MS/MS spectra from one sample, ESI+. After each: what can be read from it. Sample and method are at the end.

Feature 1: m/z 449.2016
moz 101.0598 | int 3
moz 105.0549 | int 8 | assignment C4H9O3+
moz 109.0651 | int 3
moz 111.0806 | int 4
moz 113.0598 | int 4
moz 114.0552 | int 3
moz 115.0755 | int 3
moz 120.0811 | int 2
moz 123.0806 | int 5 | assignment C8H11O+
moz 127.0756 | int 3
moz 139.0756 | int 3
moz 142.1230 | int 17
moz 155.0705 | int 100 | assignment C8H11O3+
moz 156.0740 | int 4
moz 169.0863 | int 2
moz 173.0812 | int 36 | assignment C8H13O4+
moz 176.1072 | int 6
moz 182.1180 | int 7
moz 188.1281 | int 9
moz 191.0915 | int 19 | assignment C8H15O5+
moz 216.1024 | int 22
moz 217.1058 | int 2
moz 222.1131 | int 9
moz 228.1236 | int 6
moz 241.1075 | int 6 | assignment C12H17O5+
moz 244.0973 | int 7
moz 259.1180 | int 16 | assignment C12H19O6+
moz 262.1073 | int 11
moz 284.1492 | int 7
moz 291.1708 | int 2
moz 318.1333 | int 2
moz 335.1376 | int 3
moz 341.1857 | int 2
moz 363.1895 | int 4
Result: The ion is C20H33O11+. This ion alone may not settle the call. Retention 4.7 min.

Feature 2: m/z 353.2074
moz 105.0700 | int 3
moz 133.0650 | int 11 | assignment C9H9O+
moz 148.1125 | int 4 | assignment C10H14N+
moz 161.0600 | int 14 | assignment C10H9O2+
moz 162.1282 | int 3
moz 189.0549 | int 36 | assignment C11H9O3+
moz 193.1339 | int 3
moz 194.1179 | int 31 | assignment C11H16NO2+
moz 195.1212 | int 2
moz 208.1336 | int 38 | assignment C12H18NO2+
moz 209.1370 | int 3
moz 221.1289 | int 2
moz 261.1968 | int 2
moz 278.1164 | int 4
moz 290.1181 | int 5
moz 307.2021 | int 100 | assignment C17H27N2O3+ loss of CH2O2
moz 308.1287 | int 10
moz 308.2059 | int 10
moz 353.2072 | int 16 | assignment C18H29N2O5+ (precursor)
Result: C18H29N2O5+; most likely C18H28N2O5 as [M+H]+. No structure assigned. Retention 4.7 min.

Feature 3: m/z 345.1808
moz 107.0494 | int 7 | assignment C7H7O+
moz 111.0806 | int 3
moz 121.0650 | int 2
moz 123.0805 | int 3
moz 136.1124 | int 62 | assignment C9H14N+
moz 137.1154 | int 2
moz 155.0704 | int 2
moz 165.0916 | int 2
moz 170.0967 | int 12 | assignment C12H12N+
moz 184.1123 | int 3
moz 186.0918 | int 2
moz 193.1340 | int 2
moz 198.0916 | int 9 | assignment C13H12NO+
moz 200.1073 | int 100 | assignment C13H14NO+
moz 201.1107 | int 11
moz 210.1494 | int 8 | assignment C12H20NO2+
moz 254.1180 | int 5 | assignment C16H16NO2+ loss of C3H9NO2
moz 255.1215 | int 3
moz 255.1496 | int 12 | assignment C16H19N2O+ loss of C3H6O3
moz 256.0978 | int 8 | assignment C15H14NO3+ loss of C4H11NO
moz 256.1338 | int 14 | assignment C16H18NO2+ loss of C3H7NO2
moz 256.1541 | int 8 | assignment C13H22NO4+ loss of C6H3N
moz 299.1391 | int 6 | assignment C17H19N2O3+ loss of C2H6O
moz 299.1761 | int 44 | assignment C18H23N2O2+ loss of CH2O2
moz 300.1237 | int 4
moz 300.1787 | int 5
moz 301.1552 | int 3
moz 302.1398 | int 2
moz 327.1350 | int 3
moz 345.1816 | int 48 | assignment C19H25N2O4+ (precursor)
Result: The ion is C19H25N2O4+. Retention 4.7 min.

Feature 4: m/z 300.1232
moz 101.0599 | int 1
moz 103.0544 | int 3 | assignment C8H7+
moz 109.0648 | int 1
moz 123.0805 | int 2 | assignment C8H11O+
moz 125.0598 | int 1
moz 128.0709 | int 1
moz 131.0495 | int 5 | assignment C9H7O+
moz 134.0601 | int 1
moz 137.0839 | int 1
moz 142.1228 | int 2
moz 151.0631 | int 3
moz 152.0711 | int 5 | assignment C8H10NO2+
moz 153.0912 | int 1
moz 158.0967 | int 2 | assignment C11H12N+
moz 170.0967 | int 2 | assignment C12H12N+
moz 184.1121 | int 1
moz 198.0912 | int 1
moz 208.1125 | int 2 | assignment C15H14N+ loss of C2H4O4
moz 208.1337 | int 3
moz 210.1285 | int 2 | assignment C15H16N+ loss of C2H2O4
moz 226.1229 | int 2 | assignment C15H16NO+ loss of C2H2O3
moz 228.1386 | int 2 | assignment C15H18NO+ loss of C2O3
moz 230.1178 | int 2 | assignment C14H16NO2+ loss of C3H2O2
moz 236.1073 | int 1 | assignment C16H14NO+ loss of CH2O2 + H2O
moz 254.1180 | int 36 | assignment C16H16NO2+ loss of CH2O2
moz 254.1393 | int 5
moz 254.1543 | int 3
moz 255.1223 | int 4
moz 255.1499 | int 11
moz 256.1335 | int 3 | assignment C16H18NO2+ loss of CO2
moz 256.1535 | int 3
moz 258.1129 | int 3 | assignment C15H16NO3+ loss of C2H2O
moz 267.1425 | int 6
moz 272.1285 | int 9 | assignment C16H18NO3+ loss of CO
moz 282.1127 | int 3 | assignment C17H16NO3+ loss of H2O
moz 300.1236 | int 100 | assignment C17H18NO4+ (precursor)
Result: The ion is C17H18NO4+. Retention 4.7 min.

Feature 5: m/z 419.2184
moz 116.0709 | int 2
moz 120.0810 | int 11
moz 157.0864 | int 3
moz 166.0865 | int 5 | assignment C9H12NO2+
moz 180.1386 | int 14 | assignment C11H18NO+
moz 198.0919 | int 3
moz 208.1336 | int 12 | assignment C12H18NO2+
moz 226.1077 | int 7 | assignment C11H16NO4+
moz 226.1443 | int 28 | assignment C12H20NO3+
moz 236.1285 | int 2
moz 254.1391 | int 56 | assignment C13H20NO4+
moz 255.1423 | int 4
moz 260.0921 | int 2
moz 263.1398 | int 4 | assignment C14H19N2O3+
moz 289.0099 | int 11
moz 333.9896 | int 8
moz 401.2079 | int 100 | assignment C22H29N2O5+ loss of H2O
moz 402.2112 | int 14
Result: C22H31N2O6+; most likely C22H30N2O6 as [M+H]+. No structure assigned. Retention 4.9 min.

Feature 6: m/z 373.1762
moz 102.0550 | int 4 | assignment C4H8NO2+
moz 123.0805 | int 3 | assignment C8H11O+
moz 128.0709 | int 23 | assignment C6H10NO2+
moz 132.1022 | int 7 | assignment C6H14NO2+
moz 158.0968 | int 37 | assignment C11H12N+
moz 159.1000 | int 3
moz 169.0863 | int 3 | assignment C9H13O3+
moz 180.1020 | int 3 | assignment C10H14NO2+
moz 196.1121 | int 3 | assignment C14H14N+
moz 200.1069 | int 4 | assignment C13H14NO+
moz 210.1488 | int 4 | assignment C12H20NO2+
moz 214.1077 | int 3 | assignment C10H16NO4+
moz 224.1436 | int 6 | assignment C16H18N+
moz 242.1182 | int 14 | assignment C15H16NO2+
moz 243.1338 | int 3 | assignment C11H19N2O4+
moz 256.1548 | int 7
moz 267.1496 | int 8 | assignment C17H19N2O+
moz 268.1337 | int 55 | assignment C17H18NO2+
moz 269.1372 | int 6
moz 284.1173 | int 4
moz 287.1759 | int 4 | assignment C17H23N2O2+ loss of C3H2O3
moz 295.1447 | int 6 | assignment C18H19N2O2+ loss of C2H6O3
moz 298.1441 | int 3 | assignment C18H20NO3+ loss of C2H5NO2
moz 309.1603 | int 16 | assignment C19H21N2O2+ loss of CH2O2 + H2O
moz 310.0964 | int 3
moz 310.1285 | int 3
moz 313.1557 | int 10 | assignment C18H21N2O3+ loss of C2H4O2
moz 326.1392 | int 3 | assignment C19H20NO4+ loss of CH5NO
moz 327.1710 | int 38 | assignment C19H23N2O3+ loss of CH2O2
moz 328.1551 | int 3 | assignment C19H22NO4+ loss of CH3NO
moz 328.1749 | int 8
moz 331.1660 | int 48 | assignment C18H23N2O4+ loss of C2H2O
moz 332.1686 | int 6
moz 337.1556 | int 3 | assignment C20H21N2O3+ loss of 2 H2O
moz 355.1661 | int 6 | assignment C20H23N2O4+ loss of H2O
moz 373.1764 | int 100 | assignment C20H25N2O5+ (precursor)
Result: The ion is C20H25N2O5+. Retention 4.8 min.

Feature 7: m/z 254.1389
moz 152.0709 | int 12 | assignment C8H10NO2+
moz 162.1279 | int 2
moz 208.1335 | int 100 | assignment C12H18NO2+ loss of CH2O2
moz 209.1369 | int 6
moz 254.1391 | int 49 | assignment C13H20NO4+ (precursor)
Result: C13H20NO4+; most likely C13H19NO4 as [M+H]+. No structure assigned. Retention 4.8 min.

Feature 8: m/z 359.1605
moz 123.0807 | int 4
moz 138.0915 | int 4
moz 166.0867 | int 4
moz 166.1231 | int 6 | assignment C10H16NO+
moz 182.1180 | int 4
moz 184.1124 | int 100 | assignment C13H14N+
moz 185.1159 | int 9
moz 200.1073 | int 27 | assignment C13H14NO+
moz 212.0923 | int 2
moz 212.1076 | int 5 | assignment C14H14NO+
moz 224.1649 | int 3
moz 228.1239 | int 2
moz 228.1389 | int 2
moz 270.1017 | int 4
moz 270.1495 | int 8 | assignment C17H20NO2+ loss of C2H3NO3
moz 274.0819 | int 30
moz 275.0851 | int 5
moz 282.1498 | int 5 | assignment C18H20NO2+ loss of CH3NO3
moz 289.1922 | int 2
moz 295.1447 | int 3
moz 296.0808 | int 2
moz 296.1653 | int 3
moz 300.1599 | int 6 | assignment C18H22NO3+ loss of CHNO2
moz 312.1599 | int 9
moz 313.1536 | int 8
moz 313.1923 | int 2
moz 314.0913 | int 4
moz 314.1760 | int 2
moz 315.1707 | int 2
moz 341.1505 | int 8 | assignment C19H21N2O4+ loss of H2O
moz 359.1609 | int 82 | assignment C19H23N2O5+ (precursor)
Result: The ion is C19H23N2O5+. Retention 5.0 min.

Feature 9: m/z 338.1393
moz 107.0494 | int 2 | assignment C7H7O+
moz 116.0707 | int 4 | assignment C5H10NO2+
moz 119.0494 | int 2 | assignment C8H7O+
moz 120.0810 | int 2
moz 123.0442 | int 4 | assignment C7H7O2+
moz 145.0649 | int 1 | assignment C10H9O+
moz 147.0443 | int 4 | assignment C9H7O2+
moz 150.1280 | int 16
moz 151.1314 | int 3
moz 165.0549 | int 7 | assignment C9H9O3+
moz 173.0601 | int 1 | assignment C11H9O2+
moz 173.0838 | int 6 | assignment C11H11NO+•
moz 174.0917 | int 23 | assignment C11H12NO+
moz 175.0945 | int 2
moz 180.1018 | int 1
moz 186.0919 | int 2 | assignment C12H12NO+
moz 194.1175 | int 1
moz 198.0914 | int 1 | assignment C13H12NO+
moz 208.1330 | int 1
moz 214.0863 | int 1 | assignment C13H12NO2+
moz 221.0022 | int 1
moz 230.1540 | int 1
moz 232.0972 | int 1 | assignment C13H14NO3+
moz 254.1131 | int 1
moz 264.1601 | int 3
moz 275.1759 | int 1
moz 291.1709 | int 1
moz 292.1337 | int 16 | assignment C19H18NO2+ loss of CH2O2
moz 292.1545 | int 3
moz 293.1376 | int 2
moz 293.1864 | int 13
moz 294.1900 | int 3
moz 298.1032 | int 2
moz 319.1657 | int 1
moz 321.1818 | int 1
moz 338.1393 | int 100 | assignment C20H20NO4+ (precursor)
Result: Tentative composition C20H20NO4+. Retention 4.7 min.

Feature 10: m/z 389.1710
moz 107.0493 | int 6 | assignment C7H7O+
moz 118.0867 | int 3
moz 123.0805 | int 2
moz 136.0761 | int 2
moz 136.1123 | int 60 | assignment C9H14N+
moz 137.1157 | int 4
moz 165.0553 | int 2
moz 180.1022 | int 2
moz 182.0816 | int 3
moz 186.0919 | int 2
moz 193.1342 | int 2
moz 198.0917 | int 3
moz 200.1073 | int 100 | assignment C13H14NO+
moz 201.1107 | int 8
moz 219.1130 | int 4
moz 244.0979 | int 2
moz 247.1082 | int 5 | assignment C13H15N2O3+
moz 299.1759 | int 55 | assignment C18H23N2O2+ loss of C2H2O4
moz 300.1793 | int 6
moz 325.1553 | int 19 | assignment C19H21N2O3+ loss of CH2O2 + H2O
moz 326.1586 | int 3
moz 345.1815 | int 83 | assignment C19H25N2O4+ loss of CO2
moz 346.1850 | int 12
Result: C20H25N2O6+ fits the precursor and fragments; [M+H]+ of C20H24N2O6. Structure not assigned. Retention 4.7 min.

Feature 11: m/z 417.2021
moz 109.0650 | int 2
moz 113.0598 | int 3
moz 123.0807 | int 4
moz 173.0839 | int 3
moz 174.0918 | int 4 | assignment C11H12NO+
moz 186.0917 | int 13 | assignment C12H12NO+
moz 228.1392 | int 6 | assignment C15H18NO+
moz 242.1544 | int 100 | assignment C16H20NO+
moz 243.1579 | int 13
moz 252.1233 | int 4
moz 259.1082 | int 4 | assignment C14H15N2O3+
moz 266.0482 | int 3
moz 371.1973 | int 6 | assignment C21H27N2O4+ loss of CH2O2
moz 373.2130 | int 3
moz 399.1923 | int 8 | assignment C22H27N2O5+ loss of H2O
moz 417.2028 | int 85 | assignment C22H29N2O6+ (precursor)
Result: Tentative composition C22H29N2O6+. Likely class: Carboxylic acids and derivatives. Retention 5.1 min.

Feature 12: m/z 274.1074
moz 103.0543 | int 3
moz 131.0494 | int 5 | assignment C9H7O+
moz 157.0888 | int 2
moz 168.0811 | int 4
moz 182.0968 | int 17 | assignment C13H12N+ loss of C2H4O4
moz 184.1124 | int 54 | assignment C13H14N+ loss of C2H2O4
moz 185.1156 | int 4
moz 200.1073 | int 2
moz 210.0917 | int 26 | assignment C14H12NO+ loss of CH2O2 + H2O
moz 214.0866 | int 6 | assignment C13H12NO2+ loss of C2H4O2
moz 228.1023 | int 100 | assignment C14H14NO2+ loss of CH2O2
moz 229.1060 | int 7
moz 230.1180 | int 53 | assignment C14H16NO2+ loss of CO2
moz 231.1214 | int 5
moz 256.0973 | int 17 | assignment C15H14NO3+ loss of H2O
moz 274.1078 | int 56 | assignment C15H16NO4+ (precursor)
Result: C15H16NO4+; most likely C15H15NO4 as [M+H]+. No structure assigned. Likely class: Phenylpropanoic acids. Retention 5.0 min.
Ranked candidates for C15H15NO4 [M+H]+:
- 9% Cc1ccc(C(=O)O)n1C(Cc1ccccc1)C(=O)O (in silico)
- 3% 3,4-dimethyl-4-phenyl-1H-pyridine-2,6-dicarboxylic acid, CC1=C(C(=O)O)NC(C(=O)O)=CC1(C)c1ccccc1
- 3% CC1=C(C(=O)O)C(c2ccccc2)C(C)C(C(=O)O)=N1
- 85% none of these

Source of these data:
Sample origin: Bacillus sp. YR335
Acquired on: Q Exactive
Preparation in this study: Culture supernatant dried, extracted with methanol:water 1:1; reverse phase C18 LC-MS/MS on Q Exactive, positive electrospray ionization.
Sample metadata: strain: Bacillus sp. YR335; material: culture supernatant; medium: R2A; method: C18 reverse phase, positive mode, Q Exactive; extract: methanol-water (1:1)
Project: Populus trees 153 microbial isolates
Tags: Populus tree, Plant-microbiome
Accession: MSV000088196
